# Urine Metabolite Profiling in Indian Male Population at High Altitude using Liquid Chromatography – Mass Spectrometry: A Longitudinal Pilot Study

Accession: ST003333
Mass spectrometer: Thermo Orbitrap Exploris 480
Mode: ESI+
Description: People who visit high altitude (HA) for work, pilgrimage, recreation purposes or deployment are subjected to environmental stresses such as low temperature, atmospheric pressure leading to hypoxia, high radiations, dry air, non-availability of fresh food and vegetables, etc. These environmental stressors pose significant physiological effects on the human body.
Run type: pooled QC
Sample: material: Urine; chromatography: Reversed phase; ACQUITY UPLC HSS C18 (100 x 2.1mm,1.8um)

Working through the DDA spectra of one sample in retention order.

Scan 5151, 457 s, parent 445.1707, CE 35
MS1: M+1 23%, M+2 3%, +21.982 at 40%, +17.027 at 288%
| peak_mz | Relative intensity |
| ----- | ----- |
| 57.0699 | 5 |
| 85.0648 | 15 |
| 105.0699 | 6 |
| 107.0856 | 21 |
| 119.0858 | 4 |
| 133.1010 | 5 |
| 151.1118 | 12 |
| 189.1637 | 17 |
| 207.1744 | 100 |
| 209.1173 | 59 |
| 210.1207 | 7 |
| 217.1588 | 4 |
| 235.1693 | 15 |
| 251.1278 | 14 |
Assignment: Best ion formula, uncertain: C20H29O11+.
Fragment ions: m/z 251.1278 C14H19O4+; m/z 235.1693 C15H23O2+; m/z 209.1173 C12H17O3+; m/z 207.1744 C14H23O+; m/z 189.1637 C14H21+; m/z 151.1118 C10H15O+; m/z 133.1010 C10H13+; m/z 107.0856 C8H11+; m/z 105.0699 C8H9+; m/z 85.0648 C5H9O+; m/z 57.0699 C4H9+

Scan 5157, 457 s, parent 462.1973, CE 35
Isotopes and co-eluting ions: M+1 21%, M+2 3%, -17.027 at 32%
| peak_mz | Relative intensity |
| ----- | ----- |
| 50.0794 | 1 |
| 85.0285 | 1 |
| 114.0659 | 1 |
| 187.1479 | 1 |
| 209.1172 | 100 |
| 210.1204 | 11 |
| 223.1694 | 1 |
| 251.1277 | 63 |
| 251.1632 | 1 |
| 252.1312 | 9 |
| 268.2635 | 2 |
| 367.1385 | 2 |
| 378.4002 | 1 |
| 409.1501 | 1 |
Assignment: C20H32NO11+; most likely C20H28O11 as [M+NH4]+. No structure assigned.
Fragment ions: m/z 251.1277 C14H19O4+; m/z 209.1172 C12H17O3+

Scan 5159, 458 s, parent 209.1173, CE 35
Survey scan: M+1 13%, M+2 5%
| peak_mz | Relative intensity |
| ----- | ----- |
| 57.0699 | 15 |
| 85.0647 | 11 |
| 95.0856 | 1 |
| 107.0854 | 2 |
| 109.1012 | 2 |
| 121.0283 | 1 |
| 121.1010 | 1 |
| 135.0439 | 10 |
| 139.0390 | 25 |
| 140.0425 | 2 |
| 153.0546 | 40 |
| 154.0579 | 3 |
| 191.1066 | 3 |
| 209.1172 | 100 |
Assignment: The ion is C12H17O3+.
Fragment ions: m/z 209.1172 precursor; m/z 191.1066 C12H15O2+ (loss of H2O); m/z 153.0546 C8H9O3+ (loss of C4H8); m/z 139.0390 C7H7O3+ (loss of C5H10); m/z 135.0439 C8H7O2+ (loss of C4H10O); m/z 109.1012 C8H13+; m/z 107.0854 C8H11+; m/z 85.0647 C5H9O+; m/z 57.0699 C4H9+

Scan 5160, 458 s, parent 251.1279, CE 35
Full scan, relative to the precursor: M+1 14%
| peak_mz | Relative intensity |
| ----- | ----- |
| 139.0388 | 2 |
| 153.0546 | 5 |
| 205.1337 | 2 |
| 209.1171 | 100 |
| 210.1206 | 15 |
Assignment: The ion is C14H19O4+.
Structure candidates, most likely first: 0.12 CCCCCc1oc(CCC(=O)O)c(C(=O)O)c1C as [M+H-H2O]+; 0.10 (7-methoxy-2,2-dimethyl-3,4-dihydrochromen-6-yl) acetate, COc1cc2c(cc1OC(C)=O)CCC(C)(C)O2 as [M+H]+; 0.78 something else
Fragment ions: m/z 209.1171 C12H17O3+ (loss of C2H2O); m/z 153.0546 C8H9O3+ (loss of C6H10O)

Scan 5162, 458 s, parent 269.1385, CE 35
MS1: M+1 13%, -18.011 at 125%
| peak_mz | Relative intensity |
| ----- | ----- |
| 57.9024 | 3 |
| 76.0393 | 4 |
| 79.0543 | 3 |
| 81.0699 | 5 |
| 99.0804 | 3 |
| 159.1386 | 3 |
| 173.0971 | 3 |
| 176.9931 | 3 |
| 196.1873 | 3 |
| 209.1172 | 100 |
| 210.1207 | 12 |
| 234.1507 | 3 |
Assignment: C14H21O5+; most likely C14H20O5 as [M+H]+. No structure assigned.
Structure candidates for C14H20O5 [M+H]+, most likely first: 0.34 CCCCCc1oc(CCC(=O)O)c(C(=O)O)c1C; 0.66 something else
Fragment ions: m/z 209.1172 C12H17O3+ (loss of C2H4O2); m/z 81.0699 C6H9+

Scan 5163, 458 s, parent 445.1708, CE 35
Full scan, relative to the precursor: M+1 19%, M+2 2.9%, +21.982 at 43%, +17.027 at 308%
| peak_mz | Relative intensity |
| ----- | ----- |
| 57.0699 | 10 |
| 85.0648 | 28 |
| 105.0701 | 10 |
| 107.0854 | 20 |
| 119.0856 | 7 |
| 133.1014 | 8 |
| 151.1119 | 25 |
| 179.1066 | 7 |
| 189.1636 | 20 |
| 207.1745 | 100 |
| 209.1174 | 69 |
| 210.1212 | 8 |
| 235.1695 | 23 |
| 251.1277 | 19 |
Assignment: Best ion formula, uncertain: C20H29O11+.
Fragment ions: m/z 251.1277 C14H19O4+; m/z 235.1695 C15H23O2+; m/z 209.1174 C12H17O3+; m/z 207.1745 C14H23O+; m/z 189.1636 C14H21+; m/z 179.1066 C11H15O2+; m/z 151.1119 C10H15O+; m/z 133.1014 C10H13+; m/z 119.0856 C9H11+; m/z 107.0854 C8H11+; m/z 105.0701 C8H9+; m/z 85.0648 C5H9O+; m/z 57.0699 C4H9+

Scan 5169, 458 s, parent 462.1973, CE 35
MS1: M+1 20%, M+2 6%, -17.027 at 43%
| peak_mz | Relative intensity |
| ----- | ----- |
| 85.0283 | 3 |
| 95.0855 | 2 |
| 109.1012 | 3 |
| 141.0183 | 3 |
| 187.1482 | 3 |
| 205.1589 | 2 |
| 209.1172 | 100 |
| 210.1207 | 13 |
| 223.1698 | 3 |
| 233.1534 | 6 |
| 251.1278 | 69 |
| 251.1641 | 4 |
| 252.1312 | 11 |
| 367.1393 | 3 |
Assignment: C20H32NO11+; most likely C20H28O11 as [M+NH4]+. No structure assigned.
Fragment ions: m/z 251.1641 C15H23O3+; m/z 251.1278 C14H19O4+; m/z 233.1534 C15H21O2+; m/z 209.1172 C12H17O3+

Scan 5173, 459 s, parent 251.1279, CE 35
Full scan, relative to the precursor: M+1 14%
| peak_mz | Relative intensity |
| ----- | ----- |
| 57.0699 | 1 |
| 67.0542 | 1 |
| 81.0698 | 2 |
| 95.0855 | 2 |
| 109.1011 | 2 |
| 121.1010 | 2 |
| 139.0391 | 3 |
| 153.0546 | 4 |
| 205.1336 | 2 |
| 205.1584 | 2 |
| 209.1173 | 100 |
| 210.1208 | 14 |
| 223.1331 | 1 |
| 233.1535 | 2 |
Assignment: The ion is C14H19O4+.
Structure candidates, most likely first: 0.12 CCCCCc1oc(CCC(=O)O)c(C(=O)O)c1C as [M+H-H2O]+; 0.10 (7-methoxy-2,2-dimethyl-3,4-dihydrochromen-6-yl) acetate, COc1cc2c(cc1OC(C)=O)CCC(C)(C)O2 as [M+H]+; 0.78 something else
Fragment ions: m/z 209.1173 C12H17O3+ (loss of C2H2O)

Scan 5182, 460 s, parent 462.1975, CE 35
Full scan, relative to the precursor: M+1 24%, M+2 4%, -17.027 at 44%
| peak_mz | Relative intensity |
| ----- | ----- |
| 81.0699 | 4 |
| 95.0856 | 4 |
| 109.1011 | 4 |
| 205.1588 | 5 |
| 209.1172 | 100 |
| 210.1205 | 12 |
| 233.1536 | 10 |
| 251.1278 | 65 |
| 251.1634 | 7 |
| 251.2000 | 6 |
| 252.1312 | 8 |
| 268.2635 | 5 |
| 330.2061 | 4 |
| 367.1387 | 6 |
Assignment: C20H32NO11+; most likely C20H28O11 as [M+NH4]+. No structure assigned.
Fragment ions: m/z 367.1387 C18H23O8+ (loss of C2H9NO3); m/z 251.2000 C16H27O2+; m/z 251.1634 C15H23O3+; m/z 251.1278 C14H19O4+; m/z 233.1536 C15H21O2+; m/z 209.1172 C12H17O3+; m/z 205.1588 C14H21O+; m/z 109.1011 C8H13+; m/z 95.0856 C7H11+

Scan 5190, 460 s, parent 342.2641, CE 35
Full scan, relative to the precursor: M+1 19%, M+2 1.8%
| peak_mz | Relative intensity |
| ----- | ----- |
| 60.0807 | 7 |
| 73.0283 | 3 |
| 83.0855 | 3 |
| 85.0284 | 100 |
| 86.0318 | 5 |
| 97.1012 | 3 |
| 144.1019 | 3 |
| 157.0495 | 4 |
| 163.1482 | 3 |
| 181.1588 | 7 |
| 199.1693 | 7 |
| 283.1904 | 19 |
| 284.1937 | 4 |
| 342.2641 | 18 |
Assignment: [M+H]+ of CAR 12:1, C19H35NO4 (rule-based lipid annotation).
Fragment ions: m/z 342.2641 precursor; m/z 283.1904 C16H27O4+ (loss of C3H9N); m/z 199.1693 C12H23O2+; m/z 181.1588 C12H21O+; m/z 85.0284 C4H5O2+; m/z 60.0807 C3H10N+

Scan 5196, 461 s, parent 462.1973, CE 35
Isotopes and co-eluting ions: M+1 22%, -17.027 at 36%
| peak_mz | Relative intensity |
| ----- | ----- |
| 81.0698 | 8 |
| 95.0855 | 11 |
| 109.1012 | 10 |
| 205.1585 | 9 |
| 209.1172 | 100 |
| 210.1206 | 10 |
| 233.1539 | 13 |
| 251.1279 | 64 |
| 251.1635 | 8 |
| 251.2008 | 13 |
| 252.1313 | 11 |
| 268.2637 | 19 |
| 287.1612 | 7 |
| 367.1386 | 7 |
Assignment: C20H32NO11+; most likely C20H28O11 as [M+NH4]+. No structure assigned.
Fragment ions: m/z 367.1386 C18H23O8+ (loss of C2H9NO3); m/z 251.2008 C16H27O2+; m/z 251.1635 C15H23O3+; m/z 251.1279 C14H19O4+; m/z 233.1539 C15H21O2+; m/z 209.1172 C12H17O3+; m/z 205.1585 C14H21O+; m/z 109.1012 C8H13+; m/z 95.0855 C7H11+; m/z 81.0698 C6H9+

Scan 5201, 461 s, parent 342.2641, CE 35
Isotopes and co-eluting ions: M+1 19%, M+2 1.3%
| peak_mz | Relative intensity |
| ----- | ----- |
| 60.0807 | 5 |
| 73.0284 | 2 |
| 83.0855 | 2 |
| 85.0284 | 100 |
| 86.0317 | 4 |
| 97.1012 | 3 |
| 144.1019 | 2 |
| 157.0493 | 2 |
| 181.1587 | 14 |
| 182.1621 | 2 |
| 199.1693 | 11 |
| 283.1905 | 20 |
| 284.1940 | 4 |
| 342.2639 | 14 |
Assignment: acylcarnitine; CAR 12:1; C19H35NO4; [M+H]+.
Fragment ions: m/z 342.2639 precursor; m/z 283.1905 C16H27O4+ (loss of C3H9N); m/z 199.1693 C12H23O2+; m/z 181.1587 C12H21O+; m/z 85.0284 C4H5O2+; m/z 60.0807 C3H10N+

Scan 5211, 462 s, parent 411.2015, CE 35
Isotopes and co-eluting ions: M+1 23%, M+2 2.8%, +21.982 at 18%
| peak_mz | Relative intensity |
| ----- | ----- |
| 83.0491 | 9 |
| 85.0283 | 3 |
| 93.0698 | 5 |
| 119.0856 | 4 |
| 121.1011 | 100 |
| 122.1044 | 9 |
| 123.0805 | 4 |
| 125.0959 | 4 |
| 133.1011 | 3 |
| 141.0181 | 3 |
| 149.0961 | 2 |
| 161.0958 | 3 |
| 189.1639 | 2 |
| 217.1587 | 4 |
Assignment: Best ion formula, uncertain: C21H31O8+.
Fragment ions: m/z 125.0959 C8H13O+; m/z 123.0805 C8H11O+; m/z 121.1011 C9H13+; m/z 119.0856 C9H11+; m/z 93.0698 C7H9+; m/z 83.0491 C5H7O+

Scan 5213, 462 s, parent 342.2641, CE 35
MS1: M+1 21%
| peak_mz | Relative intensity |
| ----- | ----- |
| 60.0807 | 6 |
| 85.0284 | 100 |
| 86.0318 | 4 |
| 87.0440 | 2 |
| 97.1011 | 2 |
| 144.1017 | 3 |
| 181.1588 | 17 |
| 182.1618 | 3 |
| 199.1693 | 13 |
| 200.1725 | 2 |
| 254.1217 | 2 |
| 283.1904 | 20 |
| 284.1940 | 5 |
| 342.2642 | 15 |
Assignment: Level 3: CAR 12:1 | C19H35NO4 | [M+H]+. Double-bond position and branching are not determined.
Fragment ions: m/z 342.2642 precursor; m/z 283.1904 C16H27O4+ (loss of C3H9N); m/z 199.1693 C12H23O2+; m/z 181.1588 C12H21O+; m/z 85.0284 C4H5O2+; m/z 60.0807 C3H10N+

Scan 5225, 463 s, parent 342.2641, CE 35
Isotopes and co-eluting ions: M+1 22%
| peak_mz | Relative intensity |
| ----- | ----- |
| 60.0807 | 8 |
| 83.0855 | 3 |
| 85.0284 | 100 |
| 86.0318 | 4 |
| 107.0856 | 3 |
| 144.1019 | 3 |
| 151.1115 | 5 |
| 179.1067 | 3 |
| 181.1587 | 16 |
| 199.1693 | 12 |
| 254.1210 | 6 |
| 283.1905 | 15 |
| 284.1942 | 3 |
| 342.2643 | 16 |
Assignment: Level 3: CAR 12:1 | C19H35NO4 | [M+H]+. The chain is known only by its carbons and double bonds.
Fragment ions: m/z 342.2643 precursor; m/z 283.1905 C16H27O4+ (loss of C3H9N); m/z 199.1693 C12H23O2+; m/z 181.1587 C12H21O+; m/z 151.1115 C10H15O+; m/z 85.0284 C4H5O2+; m/z 60.0807 C3H10N+

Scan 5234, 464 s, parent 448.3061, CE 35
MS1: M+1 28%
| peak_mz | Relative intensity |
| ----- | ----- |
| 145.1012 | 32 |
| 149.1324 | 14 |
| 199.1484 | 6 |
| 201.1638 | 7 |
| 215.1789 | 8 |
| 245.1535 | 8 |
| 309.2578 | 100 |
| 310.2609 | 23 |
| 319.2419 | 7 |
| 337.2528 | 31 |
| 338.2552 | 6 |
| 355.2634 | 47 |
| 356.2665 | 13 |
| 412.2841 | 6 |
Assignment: The ion is C26H42NO5+. Class: Steroids and steroid derivatives.
Fragment ions: m/z 412.2841 C26H38NO3+ (loss of 2 H2O); m/z 355.2634 C24H35O2+ (loss of C2H7NO3); m/z 337.2528 C24H33O+; m/z 319.2419 C24H31+; m/z 309.2578 C23H33+; m/z 245.1535 C16H21O2+; m/z 215.1789 C16H23+; m/z 201.1638 C15H21+; m/z 199.1484 C15H19+; m/z 149.1324 C11H17+; m/z 145.1012 C11H13+

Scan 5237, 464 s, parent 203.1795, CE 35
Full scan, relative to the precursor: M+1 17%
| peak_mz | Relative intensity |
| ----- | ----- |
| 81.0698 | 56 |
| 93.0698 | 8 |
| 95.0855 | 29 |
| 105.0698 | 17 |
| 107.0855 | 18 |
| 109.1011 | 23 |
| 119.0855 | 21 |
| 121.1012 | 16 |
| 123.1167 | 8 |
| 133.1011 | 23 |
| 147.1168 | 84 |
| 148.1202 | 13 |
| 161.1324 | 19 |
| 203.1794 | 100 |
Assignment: The ion is C15H23+.
Fragment ions: m/z 203.1794 precursor; m/z 161.1324 C12H17+ (loss of C3H6); m/z 147.1168 C11H15+ (loss of C4H8); m/z 133.1011 C10H13+ (loss of C5H10); m/z 123.1167 C9H15+ (loss of C6H8); m/z 121.1012 C9H13+ (loss of C6H10); m/z 119.0855 C9H11+ (loss of C6H12); m/z 109.1011 C8H13+ (loss of C7H10); m/z 107.0855 C8H11+ (loss of C7H12); m/z 105.0698 C8H9+ (loss of C7H14); m/z 95.0855 C7H11+; m/z 93.0698 C7H9+; m/z 81.0698 C6H9+

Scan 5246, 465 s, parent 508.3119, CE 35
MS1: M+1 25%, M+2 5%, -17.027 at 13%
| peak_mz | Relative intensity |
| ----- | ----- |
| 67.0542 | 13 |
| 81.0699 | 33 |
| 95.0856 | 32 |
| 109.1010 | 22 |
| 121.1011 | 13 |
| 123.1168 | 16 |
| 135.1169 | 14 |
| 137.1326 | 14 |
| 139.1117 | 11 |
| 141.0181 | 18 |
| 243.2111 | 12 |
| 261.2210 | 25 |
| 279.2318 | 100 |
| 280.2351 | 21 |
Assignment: C24H46NO10+; most likely C24H42O10 as [M+NH4]+. No structure assigned.
Structure candidates for C24H42O10 [M+NH4]+, most likely first: 0.11 12-Hydroxy-13-O-glucuronoside-octadec-9Z-enoate, CCCCCC(O)C(CC=CCCCCCCCC(=O)O)OC1OC(C(=O)O)C(O)C(O)C1O; 0.11 12-O-Glucuronoside-13-hydroxyoctadec-9Z-enoate, CCCCCC(OC1OC(C(=O)O)C(O)C(O)C1O)C(O)CC=CCCCCCCCC(=O)O; 0.06 9-Hydroxy-10-O-glucuronoside-12Z-octadecenoate, CCCCCC=CCC(OC1OC(C(=O)O)C(O)C(O)C1O)C(O)CCCCCCCC(=O)O; 0.04 10-Hydroxy-octadec-12Z-enoate-9-glucuronide, CCCCCC=CCC(O)C(CCCCCCCC(=O)O)OC1OC(C(=O)O)C(O)C(O)C1O; 0.68 something else
Fragment ions: m/z 279.2318 C18H31O2+; m/z 261.2210 C18H29O+; m/z 243.2111 C18H27+; m/z 141.0181 C6H5O4+; m/z 139.1117 C9H15O+; m/z 137.1326 C10H17+; m/z 135.1169 C10H15+; m/z 123.1168 C9H15+; m/z 121.1011 C9H13+; m/z 109.1010 C8H13+; m/z 95.0856 C7H11+; m/z 81.0699 C6H9+; m/z 67.0542 C5H7+

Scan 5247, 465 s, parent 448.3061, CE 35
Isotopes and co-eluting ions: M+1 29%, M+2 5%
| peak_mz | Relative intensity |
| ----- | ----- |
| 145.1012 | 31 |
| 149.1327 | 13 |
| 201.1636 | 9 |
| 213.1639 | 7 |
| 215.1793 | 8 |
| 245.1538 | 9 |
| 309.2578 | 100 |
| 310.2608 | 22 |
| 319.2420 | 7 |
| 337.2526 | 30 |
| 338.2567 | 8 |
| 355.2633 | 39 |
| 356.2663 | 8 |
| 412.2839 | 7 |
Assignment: The ion is C26H42NO5+. Class: Steroids and steroid derivatives.
Fragment ions: m/z 412.2839 C26H38NO3+ (loss of 2 H2O); m/z 355.2633 C24H35O2+ (loss of C2H7NO3); m/z 337.2526 C24H33O+; m/z 319.2420 C24H31+; m/z 309.2578 C23H33+; m/z 245.1538 C16H21O2+; m/z 215.1793 C16H23+; m/z 213.1639 C16H21+; m/z 201.1636 C15H21+; m/z 149.1327 C11H17+; m/z 145.1012 C11H13+

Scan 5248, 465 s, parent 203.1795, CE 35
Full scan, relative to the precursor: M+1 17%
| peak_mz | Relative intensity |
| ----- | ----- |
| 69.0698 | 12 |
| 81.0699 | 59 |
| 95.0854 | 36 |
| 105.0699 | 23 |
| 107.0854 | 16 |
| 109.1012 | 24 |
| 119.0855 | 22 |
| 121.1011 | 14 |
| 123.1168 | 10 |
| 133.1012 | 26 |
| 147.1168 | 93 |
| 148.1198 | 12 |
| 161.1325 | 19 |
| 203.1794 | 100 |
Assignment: The ion is C15H23+.
Fragment ions: m/z 203.1794 precursor; m/z 161.1325 C12H17+ (loss of C3H6); m/z 147.1168 C11H15+ (loss of C4H8); m/z 133.1012 C10H13+ (loss of C5H10); m/z 123.1168 C9H15+ (loss of C6H8); m/z 121.1011 C9H13+ (loss of C6H10); m/z 119.0855 C9H11+ (loss of C6H12); m/z 109.1012 C8H13+ (loss of C7H10); m/z 107.0854 C8H11+ (loss of C7H12); m/z 105.0699 C8H9+ (loss of C7H14); m/z 95.0854 C7H11+; m/z 81.0699 C6H9+; m/z 69.0698 C5H9+

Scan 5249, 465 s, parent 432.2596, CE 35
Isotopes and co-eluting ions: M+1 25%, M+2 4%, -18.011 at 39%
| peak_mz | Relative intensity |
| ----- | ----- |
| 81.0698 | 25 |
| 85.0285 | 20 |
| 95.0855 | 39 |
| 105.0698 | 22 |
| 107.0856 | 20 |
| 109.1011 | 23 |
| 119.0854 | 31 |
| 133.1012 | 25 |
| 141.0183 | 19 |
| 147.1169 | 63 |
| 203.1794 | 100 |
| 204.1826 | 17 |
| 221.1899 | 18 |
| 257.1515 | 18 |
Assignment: C21H38NO8+; most likely C21H34O8 as [M+NH4]+. No structure assigned.
Fragment ions: m/z 221.1899 C15H25O+; m/z 203.1794 C15H23+; m/z 147.1169 C11H15+; m/z 141.0183 C6H5O4+; m/z 133.1012 C10H13+; m/z 119.0854 C9H11+; m/z 109.1011 C8H13+; m/z 107.0856 C8H11+; m/z 105.0698 C8H9+; m/z 95.0855 C7H11+; m/z 85.0285 C4H5O2+; m/z 81.0698 C6H9+

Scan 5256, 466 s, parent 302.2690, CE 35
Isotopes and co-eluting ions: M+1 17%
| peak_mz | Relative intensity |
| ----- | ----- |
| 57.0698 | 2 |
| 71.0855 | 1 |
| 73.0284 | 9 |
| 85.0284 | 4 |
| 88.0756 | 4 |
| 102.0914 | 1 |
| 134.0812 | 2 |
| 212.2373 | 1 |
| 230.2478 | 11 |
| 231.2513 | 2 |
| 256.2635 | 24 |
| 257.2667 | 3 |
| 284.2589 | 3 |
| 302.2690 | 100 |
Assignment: C17H36NO3+; most likely C17H35NO3 as [M+H]+. No structure assigned.
Fragment ions: m/z 302.2690 precursor; m/z 284.2589 C17H34NO2+ (loss of H2O); m/z 256.2635 C16H34NO+ (loss of CH2O2); m/z 230.2478 C14H32NO+ (loss of C3H4O2); m/z 212.2373 C14H30N+ (loss of C3H6O3); m/z 134.0812 C5H12NO3+; m/z 102.0914 C5H12NO+; m/z 88.0756 C4H10NO+; m/z 85.0284 C4H5O2+; m/z 73.0284 C3H5O2+; m/z 71.0855 C5H11+; m/z 57.0698 C4H9+

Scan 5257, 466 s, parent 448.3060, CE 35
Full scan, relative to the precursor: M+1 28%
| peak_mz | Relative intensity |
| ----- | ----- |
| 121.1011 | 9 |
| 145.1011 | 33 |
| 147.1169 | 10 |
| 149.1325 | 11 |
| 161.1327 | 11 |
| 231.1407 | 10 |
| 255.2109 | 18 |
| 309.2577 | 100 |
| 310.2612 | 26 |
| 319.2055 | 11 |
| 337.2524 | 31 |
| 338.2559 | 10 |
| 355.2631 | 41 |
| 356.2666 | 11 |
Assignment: The ion is C26H42NO5+.
Fragment ions: m/z 355.2631 C24H35O2+ (loss of C2H7NO3); m/z 337.2524 C24H33O+; m/z 319.2055 C23H27O+; m/z 309.2577 C23H33+; m/z 255.2109 C19H27+; m/z 161.1327 C12H17+; m/z 149.1325 C11H17+; m/z 147.1169 C11H15+; m/z 145.1011 C11H13+; m/z 121.1011 C9H13+

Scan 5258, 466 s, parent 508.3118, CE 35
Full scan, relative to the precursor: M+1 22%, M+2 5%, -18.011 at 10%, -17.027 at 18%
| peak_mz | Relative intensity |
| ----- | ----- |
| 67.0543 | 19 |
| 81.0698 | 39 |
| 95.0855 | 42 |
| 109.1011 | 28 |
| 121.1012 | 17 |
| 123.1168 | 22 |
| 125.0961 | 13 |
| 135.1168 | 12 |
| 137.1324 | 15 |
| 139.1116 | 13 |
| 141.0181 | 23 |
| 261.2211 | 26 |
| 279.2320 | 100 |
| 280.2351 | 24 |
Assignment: C24H46NO10+; most likely C24H42O10 as [M+NH4]+. No structure assigned.
Structure candidates for C24H42O10 [M+NH4]+, most likely first: 0.11 12-Hydroxy-13-O-glucuronoside-octadec-9Z-enoate, CCCCCC(O)C(CC=CCCCCCCCC(=O)O)OC1OC(C(=O)O)C(O)C(O)C1O; 0.11 12-O-Glucuronoside-13-hydroxyoctadec-9Z-enoate, CCCCCC(OC1OC(C(=O)O)C(O)C(O)C1O)C(O)CC=CCCCCCCCC(=O)O; 0.06 9-Hydroxy-10-O-glucuronoside-12Z-octadecenoate, CCCCCC=CCC(OC1OC(C(=O)O)C(O)C(O)C1O)C(O)CCCCCCCC(=O)O; 0.04 10-Hydroxy-octadec-12Z-enoate-9-glucuronide, CCCCCC=CCC(O)C(CCCCCCCC(=O)O)OC1OC(C(=O)O)C(O)C(O)C1O; 0.68 something else
Fragment ions: m/z 279.2320 C18H31O2+; m/z 261.2211 C18H29O+; m/z 141.0181 C6H5O4+; m/z 139.1116 C9H15O+; m/z 137.1324 C10H17+; m/z 135.1168 C10H15+; m/z 125.0961 C8H13O+; m/z 123.1168 C9H15+; m/z 121.1012 C9H13+; m/z 109.1011 C8H13+; m/z 95.0855 C7H11+; m/z 81.0698 C6H9+; m/z 67.0543 C5H7+

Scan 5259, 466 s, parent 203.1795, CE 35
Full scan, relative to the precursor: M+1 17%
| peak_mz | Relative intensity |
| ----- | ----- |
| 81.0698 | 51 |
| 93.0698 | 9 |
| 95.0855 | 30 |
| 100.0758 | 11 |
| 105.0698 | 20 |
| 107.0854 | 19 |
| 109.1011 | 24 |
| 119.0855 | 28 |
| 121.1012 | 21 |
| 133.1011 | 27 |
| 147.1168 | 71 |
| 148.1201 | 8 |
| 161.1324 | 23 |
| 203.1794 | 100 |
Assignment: The ion is C15H23+.
Fragment ions: m/z 203.1794 precursor; m/z 161.1324 C12H17+ (loss of C3H6); m/z 147.1168 C11H15+ (loss of C4H8); m/z 133.1011 C10H13+ (loss of C5H10); m/z 121.1012 C9H13+ (loss of C6H10); m/z 119.0855 C9H11+ (loss of C6H12); m/z 109.1011 C8H13+ (loss of C7H10); m/z 107.0854 C8H11+ (loss of C7H12); m/z 105.0698 C8H9+ (loss of C7H14); m/z 95.0855 C7H11+; m/z 93.0698 C7H9+; m/z 81.0698 C6H9+

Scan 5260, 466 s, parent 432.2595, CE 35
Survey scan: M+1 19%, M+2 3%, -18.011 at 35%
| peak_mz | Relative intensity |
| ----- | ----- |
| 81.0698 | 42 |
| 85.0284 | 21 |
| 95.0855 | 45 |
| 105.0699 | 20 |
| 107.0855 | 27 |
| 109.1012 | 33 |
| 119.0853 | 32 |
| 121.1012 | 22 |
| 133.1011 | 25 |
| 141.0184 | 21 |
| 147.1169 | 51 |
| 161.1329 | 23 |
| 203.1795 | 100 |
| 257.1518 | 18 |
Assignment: C21H38NO8+; most likely C21H34O8 as [M+NH4]+. No structure assigned.
Fragment ions: m/z 203.1795 C15H23+; m/z 161.1329 C12H17+; m/z 147.1169 C11H15+; m/z 141.0184 C6H5O4+; m/z 133.1011 C10H13+; m/z 121.1012 C9H13+; m/z 119.0853 C9H11+; m/z 109.1012 C8H13+; m/z 107.0855 C8H11+; m/z 105.0699 C8H9+; m/z 95.0855 C7H11+; m/z 85.0284 C4H5O2+; m/z 81.0698 C6H9+

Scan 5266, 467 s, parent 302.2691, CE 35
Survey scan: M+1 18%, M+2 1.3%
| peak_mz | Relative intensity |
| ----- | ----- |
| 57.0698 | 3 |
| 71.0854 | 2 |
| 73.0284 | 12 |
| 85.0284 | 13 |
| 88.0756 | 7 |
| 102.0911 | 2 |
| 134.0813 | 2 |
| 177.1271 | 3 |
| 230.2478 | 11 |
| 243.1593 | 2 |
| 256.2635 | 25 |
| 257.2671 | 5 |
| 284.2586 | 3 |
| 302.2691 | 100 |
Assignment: C17H36NO3+; most likely C17H35NO3 as [M+H]+. No structure assigned.
Fragment ions: m/z 302.2691 precursor; m/z 284.2586 C17H34NO2+ (loss of H2O); m/z 256.2635 C16H34NO+ (loss of CH2O2); m/z 230.2478 C14H32NO+ (loss of C3H4O2); m/z 134.0813 C5H12NO3+; m/z 102.0911 C5H12NO+; m/z 88.0756 C4H10NO+; m/z 85.0284 C4H5O2+; m/z 73.0284 C3H5O2+; m/z 71.0854 C5H11+; m/z 57.0698 C4H9+

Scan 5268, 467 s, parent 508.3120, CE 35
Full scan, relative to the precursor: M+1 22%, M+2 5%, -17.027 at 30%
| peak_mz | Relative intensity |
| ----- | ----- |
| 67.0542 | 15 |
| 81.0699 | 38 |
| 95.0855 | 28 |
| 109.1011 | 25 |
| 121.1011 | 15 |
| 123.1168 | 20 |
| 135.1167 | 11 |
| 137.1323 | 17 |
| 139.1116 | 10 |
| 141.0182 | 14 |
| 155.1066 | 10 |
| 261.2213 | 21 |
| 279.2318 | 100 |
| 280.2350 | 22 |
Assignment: C24H46NO10+; most likely C24H42O10 as [M+NH4]+. No structure assigned. Class: Fatty Acyls.
Structure candidates for C24H42O10 [M+NH4]+, most likely first: 0.11 12-Hydroxy-13-O-glucuronoside-octadec-9Z-enoate, CCCCCC(O)C(CC=CCCCCCCCC(=O)O)OC1OC(C(=O)O)C(O)C(O)C1O; 0.11 12-O-Glucuronoside-13-hydroxyoctadec-9Z-enoate, CCCCCC(OC1OC(C(=O)O)C(O)C(O)C1O)C(O)CC=CCCCCCCCC(=O)O; 0.06 9-Hydroxy-10-O-glucuronoside-12Z-octadecenoate, CCCCCC=CCC(OC1OC(C(=O)O)C(O)C(O)C1O)C(O)CCCCCCCC(=O)O; 0.04 10-Hydroxy-octadec-12Z-enoate-9-glucuronide, CCCCCC=CCC(O)C(CCCCCCCC(=O)O)OC1OC(C(=O)O)C(O)C(O)C1O; 0.68 something else
Fragment ions: m/z 279.2318 C18H31O2+; m/z 261.2213 C18H29O+; m/z 155.1066 C9H15O2+; m/z 141.0182 C6H5O4+; m/z 139.1116 C9H15O+; m/z 137.1323 C10H17+; m/z 135.1167 C10H15+; m/z 123.1168 C9H15+; m/z 121.1011 C9H13+; m/z 109.1011 C8H13+; m/z 95.0855 C7H11+; m/z 81.0699 C6H9+; m/z 67.0542 C5H7+

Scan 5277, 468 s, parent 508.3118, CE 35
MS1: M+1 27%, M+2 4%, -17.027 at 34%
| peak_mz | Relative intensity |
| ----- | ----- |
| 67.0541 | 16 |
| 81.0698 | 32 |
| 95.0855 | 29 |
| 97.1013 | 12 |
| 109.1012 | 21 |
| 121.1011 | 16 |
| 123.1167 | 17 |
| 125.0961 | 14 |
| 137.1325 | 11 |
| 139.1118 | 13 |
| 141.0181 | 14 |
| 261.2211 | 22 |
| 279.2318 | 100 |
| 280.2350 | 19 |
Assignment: C24H46NO10+; most likely C24H42O10 as [M+NH4]+. No structure assigned.
Structure candidates for C24H42O10 [M+NH4]+, most likely first: 0.11 12-Hydroxy-13-O-glucuronoside-octadec-9Z-enoate, CCCCCC(O)C(CC=CCCCCCCCC(=O)O)OC1OC(C(=O)O)C(O)C(O)C1O; 0.11 12-O-Glucuronoside-13-hydroxyoctadec-9Z-enoate, CCCCCC(OC1OC(C(=O)O)C(O)C(O)C1O)C(O)CC=CCCCCCCCC(=O)O; 0.06 9-Hydroxy-10-O-glucuronoside-12Z-octadecenoate, CCCCCC=CCC(OC1OC(C(=O)O)C(O)C(O)C1O)C(O)CCCCCCCC(=O)O; 0.04 10-Hydroxy-octadec-12Z-enoate-9-glucuronide, CCCCCC=CCC(O)C(CCCCCCCC(=O)O)OC1OC(C(=O)O)C(O)C(O)C1O; 0.68 something else
Fragment ions: m/z 279.2318 C18H31O2+; m/z 261.2211 C18H29O+; m/z 141.0181 C6H5O4+; m/z 139.1118 C9H15O+; m/z 137.1325 C10H17+; m/z 125.0961 C8H13O+; m/z 123.1167 C9H15+; m/z 121.1011 C9H13+; m/z 109.1012 C8H13+; m/z 97.1013 C7H13+; m/z 95.0855 C7H11+; m/z 81.0698 C6H9+; m/z 67.0541 C5H7+

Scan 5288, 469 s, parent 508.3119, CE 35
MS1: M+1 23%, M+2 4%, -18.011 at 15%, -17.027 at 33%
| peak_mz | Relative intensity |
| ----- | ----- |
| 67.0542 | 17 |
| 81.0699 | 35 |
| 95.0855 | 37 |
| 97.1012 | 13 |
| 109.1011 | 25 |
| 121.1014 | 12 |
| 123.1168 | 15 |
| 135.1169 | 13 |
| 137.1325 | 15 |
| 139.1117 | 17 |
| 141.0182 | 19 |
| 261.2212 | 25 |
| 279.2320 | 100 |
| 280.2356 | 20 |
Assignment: C24H46NO10+; most likely C24H42O10 as [M+NH4]+. No structure assigned.
Structure candidates for C24H42O10 [M+NH4]+, most likely first: 0.11 12-Hydroxy-13-O-glucuronoside-octadec-9Z-enoate, CCCCCC(O)C(CC=CCCCCCCCC(=O)O)OC1OC(C(=O)O)C(O)C(O)C1O; 0.11 12-O-Glucuronoside-13-hydroxyoctadec-9Z-enoate, CCCCCC(OC1OC(C(=O)O)C(O)C(O)C1O)C(O)CC=CCCCCCCCC(=O)O; 0.06 9-Hydroxy-10-O-glucuronoside-12Z-octadecenoate, CCCCCC=CCC(OC1OC(C(=O)O)C(O)C(O)C1O)C(O)CCCCCCCC(=O)O; 0.04 10-Hydroxy-octadec-12Z-enoate-9-glucuronide, CCCCCC=CCC(O)C(CCCCCCCC(=O)O)OC1OC(C(=O)O)C(O)C(O)C1O; 0.68 something else
Fragment ions: m/z 279.2320 C18H31O2+; m/z 261.2212 C18H29O+; m/z 141.0182 C6H5O4+; m/z 139.1117 C9H15O+; m/z 137.1325 C10H17+; m/z 135.1169 C10H15+; m/z 123.1168 C9H15+; m/z 121.1014 C9H13+; m/z 109.1011 C8H13+; m/z 97.1012 C7H13+; m/z 95.0855 C7H11+; m/z 81.0699 C6H9+; m/z 67.0542 C5H7+
